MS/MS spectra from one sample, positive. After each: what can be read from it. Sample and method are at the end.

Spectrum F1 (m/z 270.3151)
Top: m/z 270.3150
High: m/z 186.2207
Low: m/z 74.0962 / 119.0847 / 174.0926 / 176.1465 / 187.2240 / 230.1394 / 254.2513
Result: Composition C18H40N+; not identified further. Likely class: Organonitrogen compounds. RT 727 s.
Annotated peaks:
  74.0962 C4H12N+
  186.2207 C12H28N+
  270.3150 C18H40N+ precursor

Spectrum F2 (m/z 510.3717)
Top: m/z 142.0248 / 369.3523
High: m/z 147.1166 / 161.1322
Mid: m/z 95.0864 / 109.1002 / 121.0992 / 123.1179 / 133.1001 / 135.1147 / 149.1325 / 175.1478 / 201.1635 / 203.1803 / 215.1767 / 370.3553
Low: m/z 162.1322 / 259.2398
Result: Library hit: CC(C)CCCC(C)C1CCC2C3CC=C4CC(OP(=O)(O)OCCN)CCC4(C)C3CCC12C; C29H52NO4P; [M+H]+. RT 477 s.
Annotated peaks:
  109.1002 C8H13+
  133.1001 C10H13+
  142.0248 C2H9NO4P+
  147.1166 C11H15+
  149.1325 C11H17+
  161.1322 C12H17+
  175.1478 C13H19+
  201.1635 C15H21+
  259.2398 C19H31+

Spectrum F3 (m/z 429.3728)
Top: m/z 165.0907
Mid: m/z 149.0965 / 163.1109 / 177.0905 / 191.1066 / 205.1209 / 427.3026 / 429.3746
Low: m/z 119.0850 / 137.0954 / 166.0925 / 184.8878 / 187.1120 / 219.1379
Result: Composition C29H49O2+; not identified further. RT 594 s.
Ranked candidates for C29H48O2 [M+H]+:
  26% Cc1c(C)c2c(c(C)c1O)CCC(C)(C=CCC(C)CCCC(C)CCCC(C)C)O2
  74% something else
Annotated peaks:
  119.0850 C9H11+
  137.0954 C9H13O+
  149.0965 C10H13O+
  163.1109 C11H15O+
  165.0907 C10H13O2+
  177.0905 C11H13O2+
  191.1066 C12H15O2+
  205.1209 C13H17O2+
  219.1379 C14H19O2+
  429.3746 C29H49O2+ precursor

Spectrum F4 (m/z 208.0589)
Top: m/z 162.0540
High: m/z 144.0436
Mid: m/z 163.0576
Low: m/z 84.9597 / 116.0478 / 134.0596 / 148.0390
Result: C10H10NO4+; most likely C10H9NO4 as [M+H]+. No structure assigned. RT 39 s.
Ranked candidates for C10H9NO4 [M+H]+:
  14% 2-(7-hydroxy-2-oxo-1,3-dihydroindol-3-yl)acetic acid, O=C(O)CC1C(=O)Nc2c(O)cccc21
  5% 2-(6-hydroxy-2-oxo-1,3-dihydroindol-3-yl)acetic acid, O=C(O)CC1C(=O)Nc2cc(O)ccc21
  3% 2-(5-hydroxy-2-oxo-1,3-dihydroindol-3-yl)acetic acid, O=C(O)CC1C(=O)Nc2ccc(O)cc21 (in silico)
  78% something else
Annotated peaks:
  134.0596 C8H8NO+
  144.0436 C9H6NO+
  148.0390 C8H6NO2+
  162.0540 C9H8NO2+

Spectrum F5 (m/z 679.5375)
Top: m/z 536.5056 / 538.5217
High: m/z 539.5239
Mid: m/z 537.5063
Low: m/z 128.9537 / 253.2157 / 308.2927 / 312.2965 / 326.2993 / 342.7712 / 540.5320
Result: [M+H]+ of PE-Cer 34:0;O3, C36H75N2O7P. RT 560 s.
Annotated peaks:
  253.2157 C16H29O2+
  308.2927 C20H38NO+
  540.5320 C34H70NO3+

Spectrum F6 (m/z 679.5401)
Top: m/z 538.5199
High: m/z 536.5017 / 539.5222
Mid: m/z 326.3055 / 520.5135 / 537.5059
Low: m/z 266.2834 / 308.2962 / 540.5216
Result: [M+H]+ of PE-Cer 34:0;O3, C36H75N2O7P. RT 564 s.
Annotated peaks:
  266.2834 C18H36N+
  326.3055 C20H40NO2+
  536.5017 C34H66NO3+
  538.5199 C34H68NO3+

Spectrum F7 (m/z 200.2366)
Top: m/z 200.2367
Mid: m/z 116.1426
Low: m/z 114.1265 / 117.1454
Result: Composition C13H30N+; not identified further. Likely class: Organonitrogen compounds. RT 275 s.
Annotated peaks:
  114.1265 C7H16N+
  116.1426 C7H18N+
  200.2367 C13H30N+ precursor

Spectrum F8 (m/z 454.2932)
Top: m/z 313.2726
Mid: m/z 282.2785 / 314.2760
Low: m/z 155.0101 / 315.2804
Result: Fragments are those of a lysophosphatidylethanolamine. Mass fits LPE 16:0, C21H44NO7P, as [M+H]+. RT 379 s.
Annotated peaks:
  155.0101 C3H8O5P+
  282.2785 C18H36NO+
  313.2726 C19H37O3+

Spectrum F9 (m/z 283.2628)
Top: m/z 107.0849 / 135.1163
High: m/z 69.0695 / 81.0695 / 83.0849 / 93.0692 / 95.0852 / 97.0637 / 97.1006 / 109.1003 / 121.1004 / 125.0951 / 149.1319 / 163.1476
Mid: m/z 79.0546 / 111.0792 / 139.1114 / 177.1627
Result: Composition C18H35O2+; not identified further. RT 420 s.
Annotated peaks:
  69.0695 C5H9+
  79.0546 C6H7+
  81.0695 C6H9+
  83.0849 C6H11+
  93.0692 C7H9+
  95.0852 C7H11+
  97.0637 C6H9O+
  97.1006 C7H13+
  107.0849 C8H11+
  109.1003 C8H13+
  111.0792 C7H11O+
  121.1004 C9H13+
  125.0951 C8H13O+
  135.1163 C10H15+
  139.1114 C9H15O+
  149.1319 C11H17+

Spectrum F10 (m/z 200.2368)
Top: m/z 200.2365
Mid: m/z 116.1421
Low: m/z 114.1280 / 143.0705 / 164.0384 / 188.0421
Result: Composition C13H30N+; not identified further. Likely class: Organonitrogen compounds. RT 600 s.
Annotated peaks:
  114.1280 C7H16N+
  116.1421 C7H18N+
  200.2365 C13H30N+ precursor

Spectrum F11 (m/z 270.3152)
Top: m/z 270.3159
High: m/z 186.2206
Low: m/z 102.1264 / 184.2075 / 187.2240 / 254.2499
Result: Composition C18H40N+; not identified further. Likely class: Organonitrogen compounds. RT 640 s.
Annotated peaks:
  102.1264 C6H16N+
  186.2206 C12H28N+
  270.3159 C18H40N+ precursor

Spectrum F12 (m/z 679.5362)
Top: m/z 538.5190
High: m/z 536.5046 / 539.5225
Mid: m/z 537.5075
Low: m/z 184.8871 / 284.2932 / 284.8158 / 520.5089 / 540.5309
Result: [M+H]+ of PE-Cer 34:0;O3, C36H75N2O7P. RT 561 s.
Annotated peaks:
  284.2932 C18H38NO+
  520.5089 C34H66NO2+
  538.5190 C34H68NO3+
  540.5309 C34H70NO3+

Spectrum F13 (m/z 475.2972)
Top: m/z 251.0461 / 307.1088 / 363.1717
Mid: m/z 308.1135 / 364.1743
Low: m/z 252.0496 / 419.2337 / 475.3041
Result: C28H44O4P+; most likely C28H43O4P as [M+H]+. No structure assigned. Likely class: Organic phosphoric acids and derivatives. RT 469 s.
Ranked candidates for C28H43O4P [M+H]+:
  30% bis(2,4-ditert-butylphenyl) hydrogen phosphate, CC(C)(C)c1ccc(OP(=O)(O)Oc2ccc(C(C)(C)C)cc2C(C)(C)C)c(C(C)(C)C)c1
  7% bis(2,6-ditert-butylphenyl) hydrogen phosphate, CC(C)(C)c1cccc(C(C)(C)C)c1OP(=O)(O)Oc1c(C(C)(C)C)cccc1C(C)(C)C
  4% CC(C)(C)CC(C)(C)c1ccc(OP(=O)(O)Oc2ccc(C(C)(C)CC(C)(C)C)cc2)cc1
  3% bis(3,5-ditert-butylphenyl) hydrogen phosphate, CC(C)(C)c1cc(OP(=O)(O)Oc2cc(C(C)(C)C)cc(C(C)(C)C)c2)cc(C(C)(C)C)c1
  56% something else
Annotated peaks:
  251.0461 C12H12O4P+
  307.1088 C16H20O4P+
  363.1717 C20H28O4P+
  419.2337 C24H36O4P+

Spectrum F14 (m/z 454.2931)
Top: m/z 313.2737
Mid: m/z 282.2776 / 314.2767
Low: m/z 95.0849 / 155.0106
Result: LPE 16:0, C21H44NO7P, [M+H]+; lysophosphatidylethanolamine by its class-specific fragments. RT 384 s.
Annotated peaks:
  95.0849 C7H11+
  155.0106 C3H8O5P+
  282.2776 C18H36NO+
  313.2737 C19H37O3+

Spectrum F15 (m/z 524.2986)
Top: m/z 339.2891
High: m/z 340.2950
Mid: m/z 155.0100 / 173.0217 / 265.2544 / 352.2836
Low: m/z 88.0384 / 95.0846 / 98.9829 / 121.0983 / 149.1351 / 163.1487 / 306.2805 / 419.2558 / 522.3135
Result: [M+H]+ of C24H46NO9P. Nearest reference: LPS 18:1; the fit is partial. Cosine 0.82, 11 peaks. RT 389 s.
Annotated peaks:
  88.0384 C3H6NO2+
  98.9829 H4O4P+
  155.0100 C3H8O5P+
  339.2891 C21H39O3+
  352.2836 C21H38NO3+

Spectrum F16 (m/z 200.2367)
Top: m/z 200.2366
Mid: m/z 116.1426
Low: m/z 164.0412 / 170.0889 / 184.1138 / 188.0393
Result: Composition C13H30N+; not identified further. Likely class: Organonitrogen compounds. RT 662 s.
Annotated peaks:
  116.1426 C7H18N+
  200.2366 C13H30N+ precursor

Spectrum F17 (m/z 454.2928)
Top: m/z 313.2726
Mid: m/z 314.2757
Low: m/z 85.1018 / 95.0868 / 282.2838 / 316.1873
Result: Level 3: LPE 16:0 | C21H44NO7P | [M+H]+. The spectrum gives chain length, not branching or attachment site. RT 378 s.
Annotated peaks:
  85.1018 C6H13+
  313.2726 C19H37O3+
  316.1873 C12H31NO6P+

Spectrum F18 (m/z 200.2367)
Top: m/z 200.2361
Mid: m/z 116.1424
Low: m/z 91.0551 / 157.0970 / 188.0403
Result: Composition C13H30N+; not identified further. Likely class: Organonitrogen compounds. RT 630 s.
Annotated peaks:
  116.1424 C7H18N+
  200.2361 C13H30N+ precursor

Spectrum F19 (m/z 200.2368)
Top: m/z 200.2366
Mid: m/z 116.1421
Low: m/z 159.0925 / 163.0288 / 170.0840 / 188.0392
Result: Composition C13H30N+; not identified further. Likely class: Organonitrogen compounds. RT 631 s.
Annotated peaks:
  116.1421 C7H18N+
  200.2366 C13H30N+ precursor

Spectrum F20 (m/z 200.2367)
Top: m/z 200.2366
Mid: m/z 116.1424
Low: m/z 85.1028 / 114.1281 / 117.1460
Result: Composition C13H30N+; not identified further. Likely class: Organonitrogen compounds. RT 272 s.
Annotated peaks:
  114.1281 C7H16N+
  116.1424 C7H18N+
  200.2366 C13H30N+ precursor

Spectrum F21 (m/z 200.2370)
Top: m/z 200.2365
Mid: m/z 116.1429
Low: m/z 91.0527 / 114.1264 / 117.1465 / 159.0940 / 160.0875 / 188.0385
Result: Composition C13H30N+; not identified further. Likely class: Organonitrogen compounds. RT 728 s.
Annotated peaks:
  114.1264 C7H16N+
  116.1429 C7H18N+
  200.2365 C13H30N+ precursor

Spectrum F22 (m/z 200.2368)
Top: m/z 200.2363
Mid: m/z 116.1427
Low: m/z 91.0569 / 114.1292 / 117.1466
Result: Composition C13H30N+; not identified further. RT 567 s.
Annotated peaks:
  116.1427 C7H18N+
  200.2363 C13H30N+ precursor

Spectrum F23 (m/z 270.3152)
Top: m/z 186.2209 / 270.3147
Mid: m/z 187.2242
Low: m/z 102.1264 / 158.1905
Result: Composition C18H40N+; not identified further. Likely class: Organonitrogen compounds. RT 349 s.
Annotated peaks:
  102.1264 C6H16N+
  158.1905 C10H24N+
  186.2209 C12H28N+
  270.3147 C18H40N+ precursor

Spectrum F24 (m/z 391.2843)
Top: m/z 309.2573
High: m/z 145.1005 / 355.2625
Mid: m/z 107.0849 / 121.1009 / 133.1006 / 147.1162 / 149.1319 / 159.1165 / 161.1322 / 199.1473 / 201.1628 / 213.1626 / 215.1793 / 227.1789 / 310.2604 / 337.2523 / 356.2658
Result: C24H38O4, seen as [M+H]+. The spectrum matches 12-Ketolithocholic acid, C1CC2C(CC(=O)C3(C)C(C(C)CCC(=O)O)CCC23)C2(C)CCC(O)CC12 (MSI level 2). RT 336 s.
Annotated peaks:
  107.0849 C8H11+
  121.1009 C9H13+
  133.1006 C10H13+
  145.1005 C11H13+
  147.1162 C11H15+
  149.1319 C11H17+
  159.1165 C12H15+
  161.1322 C12H17+
  199.1473 C15H19+
  201.1628 C15H21+
  213.1626 C16H21+
  215.1793 C16H23+
  227.1789 C17H23+
  309.2573 C23H33+
  337.2523 C24H33O+
  355.2625 C24H35O2+

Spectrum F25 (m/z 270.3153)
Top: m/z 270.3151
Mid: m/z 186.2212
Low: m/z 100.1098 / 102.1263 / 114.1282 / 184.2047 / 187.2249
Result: Composition C18H40N+; not identified further. RT 359 s.
Annotated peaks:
  114.1282 C7H16N+
  184.2047 C12H26N+
  186.2212 C12H28N+
  270.3151 C18H40N+ precursor

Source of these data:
Species: Homo sapiens
Acquired on: maXis
Preparation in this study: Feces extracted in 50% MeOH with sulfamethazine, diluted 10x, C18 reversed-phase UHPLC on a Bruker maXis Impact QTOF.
Method: C18 RP-UHPLC, Bruker maXis Impact
Material: feces
Clinical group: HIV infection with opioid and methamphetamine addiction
Extract: 50% methanol
Treatment: no buffer
Dataset: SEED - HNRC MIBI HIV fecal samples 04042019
Keywords: CMI, SEED, HIV, fecal, Human
